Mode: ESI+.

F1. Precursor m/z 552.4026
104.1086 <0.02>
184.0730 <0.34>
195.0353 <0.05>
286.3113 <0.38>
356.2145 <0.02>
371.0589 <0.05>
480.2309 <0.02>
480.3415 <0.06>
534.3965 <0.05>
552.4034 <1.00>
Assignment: lysophosphatidylcholine; LPC 20:0; C28H58NO7P; [M+H]+. Branching and the place of the chain on the backbone are not determined. RT = 3.2 min.
Peak assignments: m/z 184.0730 C9H12O4+•; m/z 286.3113 C18H40NO+; m/z 480.3415 C28H49O4P+•; m/z 534.3965 C28H57NO6P+ loss of H2O; m/z 552.4034 C28H59NO7P+ (precursor)

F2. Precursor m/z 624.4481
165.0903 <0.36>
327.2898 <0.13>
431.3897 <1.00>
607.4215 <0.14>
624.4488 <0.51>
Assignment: Likely formula C35H58O8 ([M+NH4]+, ion C35H62NO8+). Class: Prenol lipids. RT = 3.2 min.
Peak assignments: m/z 327.2898 C20H39O3+; m/z 431.3897 C29H51O2+; m/z 607.4215 C35H59O8+ loss of NH3; m/z 624.4488 C35H62NO8+ (precursor)
Candidates for C35H58O8 [M+NH4]+, with the chance of each: 0.23 Cc1c(C)c2c(c(C)c1OC1OC(C(=O)O)C(O)C(O)C1O)CCC(C)(CCCC(C)CCCC(C)CCCC(C)C)O2 (in silico); 0.77 none of these

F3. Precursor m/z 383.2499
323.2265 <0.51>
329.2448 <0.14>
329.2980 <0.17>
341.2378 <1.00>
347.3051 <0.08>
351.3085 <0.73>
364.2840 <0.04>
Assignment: Not annotated. RT = 3.2 min

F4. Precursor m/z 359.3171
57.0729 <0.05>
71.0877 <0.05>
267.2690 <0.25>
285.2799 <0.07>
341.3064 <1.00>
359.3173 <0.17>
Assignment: Level 3: C21H42O4 | [M+H]+ | MG 18:0 or isomer. RT = 3.5 min.
Peak assignments: m/z 267.2690 C18H35O+ loss of C3H8O3; m/z 285.2799 C18H37O2+ loss of C3H6O2; m/z 341.3064 C21H41O3+ loss of H2O; m/z 359.3173 C21H43O4+ (precursor)

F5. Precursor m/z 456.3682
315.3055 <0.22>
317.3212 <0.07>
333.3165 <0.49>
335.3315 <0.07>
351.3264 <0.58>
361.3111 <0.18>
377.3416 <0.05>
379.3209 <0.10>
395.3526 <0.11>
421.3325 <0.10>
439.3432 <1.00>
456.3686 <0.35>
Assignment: Ion formula C26H50NO5+; adduct and structure open. Class: Fatty Acyls. RT = 4.0 min.
Peak assignments: m/z 315.3055 C23H39+; m/z 317.3212 C23H41+; m/z 333.3165 C23H41O+; m/z 335.3315 C23H43O+; m/z 351.3264 C23H43O2+; m/z 361.3111 C24H41O2+ loss of C2H9NO3; m/z 377.3416 C25H45O2+ loss of CH5NO3; m/z 379.3209 C24H43O3+ loss of C2H7NO2; m/z 395.3526 C25H47O3+ loss of CH3NO2; m/z 421.3325 C26H45O4+ loss of H2O + NH3; m/z 439.3432 C26H47O5+ loss of NH3; m/z 456.3686 C26H50NO5+ (precursor)

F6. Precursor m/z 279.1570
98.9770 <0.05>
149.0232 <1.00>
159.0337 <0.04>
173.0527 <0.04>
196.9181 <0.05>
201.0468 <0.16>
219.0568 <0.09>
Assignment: Unknown. RT = 4.0 min

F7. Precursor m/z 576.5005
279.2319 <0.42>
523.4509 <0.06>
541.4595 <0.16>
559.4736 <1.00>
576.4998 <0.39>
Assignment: Likely formula C36H62O4 ([M+NH4]+, ion C36H66NO4+). Class: Fatty Acyls. RT = 4.3 min.
Peak assignments: m/z 279.2319 C18H31O2+; m/z 523.4509 C36H59O2+ loss of 2 H2O + NH3; m/z 559.4736 C36H63O4+ loss of NH3; m/z 576.4998 C36H66NO4+ (precursor)

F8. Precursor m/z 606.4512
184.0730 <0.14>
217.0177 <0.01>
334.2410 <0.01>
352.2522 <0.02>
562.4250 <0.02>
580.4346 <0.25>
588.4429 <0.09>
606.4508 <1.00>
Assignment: Level 3: LPC 24:1 | C32H64NO7P | [M+H]+. RT = 4.3 min.
Peak assignments: m/z 184.0730 C5H15NO4P+; m/z 562.4250 C30H61NO6P+ loss of C2H4O; m/z 580.4346 C30H63NO7P+ loss of C2H2; m/z 588.4429 C32H63NO6P+ loss of H2O; m/z 606.4508 C32H65NO7P+ (precursor)

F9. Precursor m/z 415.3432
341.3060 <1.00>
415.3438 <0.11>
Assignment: Ion formula C24H47O5+; adduct and structure open. RT = 4.3 min.
Peak assignments: m/z 341.3060 C21H41O3+ loss of C3H6O2; m/z 415.3438 C24H47O5+ (precursor)

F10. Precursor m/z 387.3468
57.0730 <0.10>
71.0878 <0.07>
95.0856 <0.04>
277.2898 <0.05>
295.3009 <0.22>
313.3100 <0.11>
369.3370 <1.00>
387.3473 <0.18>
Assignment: Ion formula C23H47O4+; adduct and structure open. Class: Glycerolipids. RT = 4.6 min.
Peak assignments: m/z 95.0856 C7H11+; m/z 277.2898 C20H37+; m/z 295.3009 C20H39O+ loss of C3H8O3; m/z 313.3100 C20H41O2+ loss of C3H6O2; m/z 369.3370 C23H45O3+ loss of H2O; m/z 387.3473 C23H47O4+ (precursor)

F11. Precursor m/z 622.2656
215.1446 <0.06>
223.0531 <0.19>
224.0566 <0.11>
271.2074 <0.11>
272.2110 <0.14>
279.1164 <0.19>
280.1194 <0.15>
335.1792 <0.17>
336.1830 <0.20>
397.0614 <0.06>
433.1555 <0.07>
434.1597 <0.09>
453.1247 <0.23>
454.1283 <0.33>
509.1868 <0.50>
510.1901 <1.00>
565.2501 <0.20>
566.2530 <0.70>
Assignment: Unassigned. RT = 4.7 min

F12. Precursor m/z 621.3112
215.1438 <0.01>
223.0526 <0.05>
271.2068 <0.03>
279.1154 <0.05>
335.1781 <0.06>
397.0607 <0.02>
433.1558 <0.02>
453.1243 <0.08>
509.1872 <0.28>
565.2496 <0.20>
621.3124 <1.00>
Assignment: Likely formula C33H50O7P2 ([M+H]+, ion C33H51O7P2+). Class: Benzene and substituted derivatives. RT = 4.8 min.
Peak assignments: m/z 215.1438 C15H19O+; m/z 223.0526 C11H12O3P+; m/z 271.2068 C19H27O+; m/z 279.1154 C15H20O3P+; m/z 397.0607 C17H19O7P2+; m/z 433.1558 C19H31O7P2+; m/z 453.1243 C21H27O7P2+; m/z 509.1872 C25H35O7P2+; m/z 565.2496 C29H43O7P2+ loss of C4H8; m/z 621.3124 C33H51O7P2+ (precursor)
Candidates for C33H50O7P2 [M+H]+, with the chance of each: 0.30 CC(C)(C)c1ccc(OP2OCC3(CO2)COP(=O)(Oc2ccc(C(C)(C)C)cc2C(C)(C)C)OC3)c(C(C)(C)C)c1; 0.04 CC(C)(C)c1ccc(OP2(=O)OCC3(CO2)COP(=O)(c2ccc(C(C)(C)C)cc2C(C)(C)C)OC3)c(C(C)(C)C)c1 (in silico); 0.66 none of these

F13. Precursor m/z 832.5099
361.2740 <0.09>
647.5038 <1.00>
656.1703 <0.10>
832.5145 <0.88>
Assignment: Fragments are those of a phosphatidylserine. Mass fits PS 40:8, C46H74NO10P, as [M+H]+. Only the total of carbons and double bonds is known. RT = 4.9 min.
Peak assignments: m/z 361.2740 C23H37O3+; m/z 832.5145 C46H75NO10P+ (precursor)

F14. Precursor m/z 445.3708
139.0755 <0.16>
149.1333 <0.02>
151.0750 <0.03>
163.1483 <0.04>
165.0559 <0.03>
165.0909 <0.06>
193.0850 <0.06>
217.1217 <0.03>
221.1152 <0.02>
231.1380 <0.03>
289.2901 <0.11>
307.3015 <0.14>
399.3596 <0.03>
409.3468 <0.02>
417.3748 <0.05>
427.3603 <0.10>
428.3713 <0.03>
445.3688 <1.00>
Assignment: Ion formula C29H49O3+; adduct and structure open. RT = 5.1 min.
Peak assignments: m/z 139.0755 C8H11O2+; m/z 149.1333 C11H17+; m/z 163.1483 C12H19+; m/z 165.0559 C9H9O3+; m/z 165.0909 C10H13O2+; m/z 231.1380 C15H19O2+; m/z 289.2901 C21H37+; m/z 307.3015 C21H39O+; m/z 409.3468 C29H45O+ loss of 2 H2O; m/z 417.3748 C28H49O2+ loss of CO; m/z 427.3603 C29H47O2+ loss of H2O; m/z 445.3688 C29H49O3+ (precursor)

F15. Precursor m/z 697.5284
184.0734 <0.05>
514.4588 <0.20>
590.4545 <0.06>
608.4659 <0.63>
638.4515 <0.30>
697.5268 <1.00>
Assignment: Likely formula C37H75N2O6P ([M+Na]+, ion C37H75N2NaO6P+). RT = 5.1 min.
Peak assignments: m/z 638.4515 C34H66NNaO6P+ loss of C3H9N; m/z 697.5268 C37H75N2NaO6P+ (precursor)

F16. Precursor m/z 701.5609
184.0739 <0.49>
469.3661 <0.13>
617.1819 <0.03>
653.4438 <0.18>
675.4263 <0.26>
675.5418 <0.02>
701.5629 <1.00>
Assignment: [M+H]+ of SM 34:2;O2, C39H77N2O6P (rule-based lipid annotation). RT = 5.4 min.
Peak assignments: m/z 184.0739 C5H15NO4P+; m/z 701.5629 C39H78N2O6P+ (precursor)

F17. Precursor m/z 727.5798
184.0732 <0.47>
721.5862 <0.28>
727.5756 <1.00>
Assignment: sphingomyelin; SM 36:3;O2; C41H79N2O6P; [M+H]+. RT = 5.5 min.
Peak assignments: m/z 184.0732 C5H15NO4P+; m/z 727.5756 C41H80N2O6P+ (precursor)

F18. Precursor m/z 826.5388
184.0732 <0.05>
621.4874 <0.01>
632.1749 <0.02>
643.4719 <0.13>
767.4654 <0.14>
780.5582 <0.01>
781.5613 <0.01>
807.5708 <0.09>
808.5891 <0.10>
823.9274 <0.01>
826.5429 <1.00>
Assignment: Likely formula C46H78NO8P ([M+Na]+, ion C46H78NNaO8P+). Class: Glycerophospholipids. RT = 5.6 min.
Peak assignments: m/z 767.4654 C43H69NaO8P+ loss of C3H9N; m/z 826.5429 C46H78NNaO8P+ (precursor)

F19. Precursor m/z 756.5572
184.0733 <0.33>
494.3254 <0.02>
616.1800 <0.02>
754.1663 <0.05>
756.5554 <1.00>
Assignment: Fragments are those of a phosphatidylcholine. Mass fits PC 34:3, C42H78NO8P, as [M+H]+. Only the total of carbons and double bonds is known. RT = 5.7 min.
Peak assignments: m/z 184.0733 C5H15NO4P+; m/z 494.3254 C24H49NO7P+; m/z 756.5554 C42H79NO8P+ (precursor)

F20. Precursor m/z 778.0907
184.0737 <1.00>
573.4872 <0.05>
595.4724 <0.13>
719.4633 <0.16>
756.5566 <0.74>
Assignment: Unknown. RT = 5.7 min

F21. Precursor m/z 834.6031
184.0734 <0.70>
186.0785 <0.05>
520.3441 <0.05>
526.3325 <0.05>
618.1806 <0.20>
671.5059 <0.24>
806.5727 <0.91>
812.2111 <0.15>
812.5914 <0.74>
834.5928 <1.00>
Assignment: PC 40:6, C48H84NO8P, [M+H]+; phosphatidylcholine by its class-specific fragments. Only the total of carbons and double bonds is known. RT = 5.8 min.
Peak assignments: m/z 184.0734 C5H15NO4P+; m/z 520.3441 C26H51NO7P+; m/z 526.3325 C28H49NO6P+; m/z 806.5727 C46H81NO8P+ loss of C2H4

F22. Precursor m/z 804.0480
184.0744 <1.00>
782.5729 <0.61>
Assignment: Unknown. RT = 5.9 min

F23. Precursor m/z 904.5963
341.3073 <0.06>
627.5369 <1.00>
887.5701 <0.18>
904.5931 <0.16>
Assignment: Likely formula C47H83O13P ([M+NH4]+, ion C47H87NO13P+). Class: Glycerophospholipids. RT = 5.9 min.
Peak assignments: m/z 341.3073 C21H41O3+; m/z 627.5369 C41H71O4+; m/z 887.5701 C47H84O13P+ loss of NH3; m/z 904.5931 C47H87NO13P+ (precursor)

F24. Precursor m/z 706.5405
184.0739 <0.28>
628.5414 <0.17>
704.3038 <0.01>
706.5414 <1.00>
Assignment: Lipid: PC 30:0 (C38H76NO8P, [M+H]+). Sum composition; the individual chains are not resolved. RT = 5.9 min.
Peak assignments: m/z 184.0739 C5H15NO4P+; m/z 706.5414 C38H77NO8P+ (precursor)

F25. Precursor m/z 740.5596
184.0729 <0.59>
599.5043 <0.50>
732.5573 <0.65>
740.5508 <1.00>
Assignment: ether phosphatidylcholine; PC O-34:4; C42H78NO7P; [M+H]+. Sum composition; the individual chains are not resolved. RT = 6.0 min.
Peak assignments: m/z 184.0729 C9H12O4+•; m/z 599.5043 C39H67O4+

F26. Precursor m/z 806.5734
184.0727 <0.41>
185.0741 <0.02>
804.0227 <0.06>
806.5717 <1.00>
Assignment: PC 38:6, C46H80NO8P, [M+H]+; phosphatidylcholine by its class-specific fragments. Sum composition; the individual chains are not resolved. RT = 6.0 min

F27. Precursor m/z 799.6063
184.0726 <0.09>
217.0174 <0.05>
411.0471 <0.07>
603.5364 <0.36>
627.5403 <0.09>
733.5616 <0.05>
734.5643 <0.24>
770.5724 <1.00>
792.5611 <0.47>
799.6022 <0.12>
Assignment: No annotation. RT = 6.0 min

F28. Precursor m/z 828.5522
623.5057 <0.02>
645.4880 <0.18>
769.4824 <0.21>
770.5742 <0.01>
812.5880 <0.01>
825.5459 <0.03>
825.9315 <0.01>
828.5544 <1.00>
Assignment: Likely formula C46H80NO8P ([M+Na]+, ion C46H80NNaO8P+). Class: Glycerophospholipids. RT = 6.0 min.
Peak assignments: m/z 769.4824 C43H71NaO8P+ loss of C3H9N; m/z 828.5544 C46H80NNaO8P+ (precursor)

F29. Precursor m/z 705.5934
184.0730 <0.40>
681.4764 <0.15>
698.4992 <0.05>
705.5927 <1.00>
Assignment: Lipid: SM 34:0;O2 (C39H81N2O6P, [M+H]+). Only the total of carbons and double bonds is known. RT = 6.1 min.
Peak assignments: m/z 184.0730 C5H15NO4P+; m/z 705.5927 C39H82N2O6P+ (precursor)

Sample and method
Organism or sample type: Mus musculus
Method: QTOF positive mode
Treatment: western diet (maternal)
Time: 10.5 months of age
Material: plasma
Dataset: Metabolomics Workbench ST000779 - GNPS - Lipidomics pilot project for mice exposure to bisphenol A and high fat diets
